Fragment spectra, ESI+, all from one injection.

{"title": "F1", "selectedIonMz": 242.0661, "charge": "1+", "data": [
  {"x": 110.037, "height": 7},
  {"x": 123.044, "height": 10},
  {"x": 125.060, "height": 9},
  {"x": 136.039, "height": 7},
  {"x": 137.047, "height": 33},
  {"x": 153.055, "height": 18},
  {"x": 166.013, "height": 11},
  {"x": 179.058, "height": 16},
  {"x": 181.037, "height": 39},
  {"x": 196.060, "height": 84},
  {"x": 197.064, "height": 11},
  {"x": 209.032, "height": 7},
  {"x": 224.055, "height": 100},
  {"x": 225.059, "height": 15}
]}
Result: Composition C10H12NO6+; not identified further. Confidence 1.00. It comes off at 58 s.
Fragment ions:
m/z 224.055 C10H10NO5+ loss of H2O
m/z 196.060 C9H10NO4+ loss of CH2O2
m/z 181.037 C8H7NO4+•
m/z 179.058 C9H9NO3+•
m/z 166.013 C7H4NO4+ loss of C3H8O2
m/z 153.055 C8H9O3+ loss of C2H3NO3
m/z 137.047 C7H7NO2+•
m/z 136.039 C7H6NO2+
m/z 125.060 C7H9O2+
m/z 123.044 C7H7O2+

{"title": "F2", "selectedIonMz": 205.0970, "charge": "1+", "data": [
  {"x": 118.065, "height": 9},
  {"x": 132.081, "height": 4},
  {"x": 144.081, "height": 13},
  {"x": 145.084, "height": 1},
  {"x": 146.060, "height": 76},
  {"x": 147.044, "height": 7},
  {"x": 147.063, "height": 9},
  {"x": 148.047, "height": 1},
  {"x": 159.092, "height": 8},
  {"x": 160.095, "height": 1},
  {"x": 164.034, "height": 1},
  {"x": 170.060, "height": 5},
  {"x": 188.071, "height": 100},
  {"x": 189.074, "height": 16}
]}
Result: Putatively Tryptophan (C11H12N2O2, [M+H]+): C(c1c[nH]c2ccccc12)C(N)C(=O)O Could also be O=C(O)CNCc1c[nH]c2ccccc12. Compound class: Organoheterocyclic compounds > Indoles and derivatives. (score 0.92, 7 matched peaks). It comes off at 51 s.
Fragment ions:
m/z 188.071 C11H10NO2+ loss of NH3
m/z 170.060 C11H8NO+ loss of H2O + NH3
m/z 159.092 C10H11N2+ loss of CH2O2
m/z 146.060 C9H8NO+ loss of C2H5NO
m/z 144.081 C10H10N+ loss of CH3NO2
m/z 132.081 C9H10N+ loss of C2H3NO2
m/z 118.065 C8H8N+ loss of C3H5NO2

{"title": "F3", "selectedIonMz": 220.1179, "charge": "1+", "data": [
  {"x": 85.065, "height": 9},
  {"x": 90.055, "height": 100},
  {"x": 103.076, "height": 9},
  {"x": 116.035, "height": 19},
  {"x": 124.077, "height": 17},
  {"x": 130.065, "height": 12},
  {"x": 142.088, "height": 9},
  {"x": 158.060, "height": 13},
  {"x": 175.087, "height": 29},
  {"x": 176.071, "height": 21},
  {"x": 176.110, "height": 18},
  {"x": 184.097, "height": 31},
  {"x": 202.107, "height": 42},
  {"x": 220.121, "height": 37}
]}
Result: Level 3: C9H17NO5 | [M+H]+ | pantothenic acid or isomer | CC(C)(CO)C(O)C(=O)NCCC(=O)O. It comes off at 46 s.
Fragment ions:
m/z 220.121 C9H18NO5+ precursor
m/z 202.107 C9H16NO4+ loss of H2O
m/z 184.097 C9H14NO3+ loss of 2 H2O
m/z 116.035 C4H6NO3+
m/z 103.076 C5H11O2+
m/z 90.055 C3H8NO2+
m/z 85.065 C5H9O+

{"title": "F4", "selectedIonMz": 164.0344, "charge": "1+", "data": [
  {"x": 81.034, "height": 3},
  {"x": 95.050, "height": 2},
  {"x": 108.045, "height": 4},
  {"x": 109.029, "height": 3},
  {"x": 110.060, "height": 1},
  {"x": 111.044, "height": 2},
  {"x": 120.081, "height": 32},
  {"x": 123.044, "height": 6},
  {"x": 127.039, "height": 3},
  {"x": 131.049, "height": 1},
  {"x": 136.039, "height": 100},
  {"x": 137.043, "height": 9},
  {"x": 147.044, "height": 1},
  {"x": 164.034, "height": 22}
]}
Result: Composition C8H6NO3+; not identified further. Confidence 0.99. It comes off at 45 s.
Candidates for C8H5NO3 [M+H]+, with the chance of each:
6-hydroxy-1,3-benzoxazole-2-carbaldehyde, O=Cc1nc2ccc(O)cc2o1 (12%)
5-hydroxy-1,3-benzoxazole-2-carbaldehyde, O=Cc1nc2cc(O)ccc2o1 (12%)
something else (76%)
Fragment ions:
m/z 164.034 C8H6NO3+ precursor
m/z 136.039 C7H6NO2+ loss of CO

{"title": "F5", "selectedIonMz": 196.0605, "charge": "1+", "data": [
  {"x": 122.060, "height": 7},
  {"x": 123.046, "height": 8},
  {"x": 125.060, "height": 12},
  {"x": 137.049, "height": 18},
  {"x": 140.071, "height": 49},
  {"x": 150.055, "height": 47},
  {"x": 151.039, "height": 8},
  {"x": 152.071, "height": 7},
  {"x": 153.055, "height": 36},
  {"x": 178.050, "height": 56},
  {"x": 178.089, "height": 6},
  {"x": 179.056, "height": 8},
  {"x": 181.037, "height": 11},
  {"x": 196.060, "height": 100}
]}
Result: Composition C9H10NO4+; not identified further. Confidence 1.00. It comes off at 50 s.
Fragment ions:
m/z 196.060 C9H10NO4+ precursor
m/z 181.037 C8H7NO4+•
m/z 178.050 C9H8NO3+ loss of H2O
m/z 153.055 C8H9O3+ loss of HNCO
m/z 152.071 C8H10NO2+ loss of CO2
m/z 151.039 C8H7O3+ loss of CH3NO
m/z 150.055 C8H8NO2+ loss of CH2O2
m/z 140.071 C7H10NO2+ loss of C2O2
m/z 125.060 C7H9O2+ loss of C2HNO2
m/z 122.060 C7H8NO+ loss of C2H2O3

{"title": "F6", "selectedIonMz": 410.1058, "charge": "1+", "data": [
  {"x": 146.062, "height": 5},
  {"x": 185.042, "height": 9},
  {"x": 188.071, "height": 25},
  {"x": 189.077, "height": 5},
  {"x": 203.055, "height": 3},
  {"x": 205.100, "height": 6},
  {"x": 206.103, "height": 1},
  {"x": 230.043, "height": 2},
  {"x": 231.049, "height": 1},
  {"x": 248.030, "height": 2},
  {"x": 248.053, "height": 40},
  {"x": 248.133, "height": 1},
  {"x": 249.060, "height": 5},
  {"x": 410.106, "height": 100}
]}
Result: Composition C16H21NNaO10+; not identified further. Possibly formed in the source. Confidence 0.97. It comes off at 66 s.
Fragment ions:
m/z 410.106 C16H21NNaO10+ precursor
m/z 249.060 C9H13O8+
m/z 248.053 C10H11NNaO5+
m/z 230.043 C10H9NNaO4+
m/z 203.055 C8H11O6+
m/z 189.077 C8H13O5+
m/z 188.071 C11H10NO2+
m/z 185.042 C6H10NaO5+

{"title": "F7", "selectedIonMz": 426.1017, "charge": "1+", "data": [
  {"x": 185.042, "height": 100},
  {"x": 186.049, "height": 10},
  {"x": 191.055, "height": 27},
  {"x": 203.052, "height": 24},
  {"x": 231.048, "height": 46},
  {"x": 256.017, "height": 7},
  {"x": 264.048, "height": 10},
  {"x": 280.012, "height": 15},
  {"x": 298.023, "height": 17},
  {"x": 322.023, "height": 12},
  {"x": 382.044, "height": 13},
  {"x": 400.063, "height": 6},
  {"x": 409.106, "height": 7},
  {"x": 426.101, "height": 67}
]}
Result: Ion C16H21NNaO11+, likely [M+Na]+ of C16H21NO11; structure open. Confidence 0.92. It comes off at 59 s.
Candidates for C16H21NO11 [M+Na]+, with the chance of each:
COc1ccc2c(c1OC)OC(OC1OC(CO)C(O)C(O)C1O)C(=O)N2O (46%)
COc1ccc2c(c1)OC(O)(C1(O)C(O)OC(CO)C(O)C1O)C(=O)N2OC (5%)
COc1cc2c(cc1OC)N(O)C(=O)C(OC1OC(CO)C(O)C(O)C1O)O2 (in silico) (4%)
COc1c(CO)ccc2c1OC(OC1OC(CO)C(O)C(O)C1O)C(=O)N2O (4%)
something else (41%)
Fragment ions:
m/z 426.101 C16H21NNaO11+ precursor
m/z 264.048 C10H11NNaO6+
m/z 231.048 C7H12NaO7+
m/z 203.052 C6H12NaO6+
m/z 191.055 C7H11O6+
m/z 185.042 C6H10NaO5+

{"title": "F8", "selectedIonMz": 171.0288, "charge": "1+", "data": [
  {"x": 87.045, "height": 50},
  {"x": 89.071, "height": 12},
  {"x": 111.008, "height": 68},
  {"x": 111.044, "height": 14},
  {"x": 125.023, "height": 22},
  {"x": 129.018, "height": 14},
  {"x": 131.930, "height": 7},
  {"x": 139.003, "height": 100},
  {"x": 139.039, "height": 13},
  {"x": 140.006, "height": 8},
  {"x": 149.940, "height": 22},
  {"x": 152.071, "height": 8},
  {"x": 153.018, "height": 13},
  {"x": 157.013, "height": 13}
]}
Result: Ion C7H7O5+, likely [M+H]+ of C7H6O5; structure open. Confidence 0.83. It comes off at 48 s.
Fragment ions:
m/z 157.013 C6H5O5+ loss of CH2
m/z 153.018 C7H5O4+ loss of H2O
m/z 129.018 C5H5O4+ loss of C2H2O
m/z 125.023 C6H5O3+ loss of CH2O2
m/z 111.008 C5H3O3+ loss of C2H4O2
m/z 87.045 C4H7O2+ loss of C3O3

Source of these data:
Organism: Zea mays
Acquired on: Q-Exactive
Health: healthy
Method: Q-Exactive LC-MS/MS
Data set: 3D-Maize I
Keywords: Maize, Metabolomics, LC-MS/MS
Accession: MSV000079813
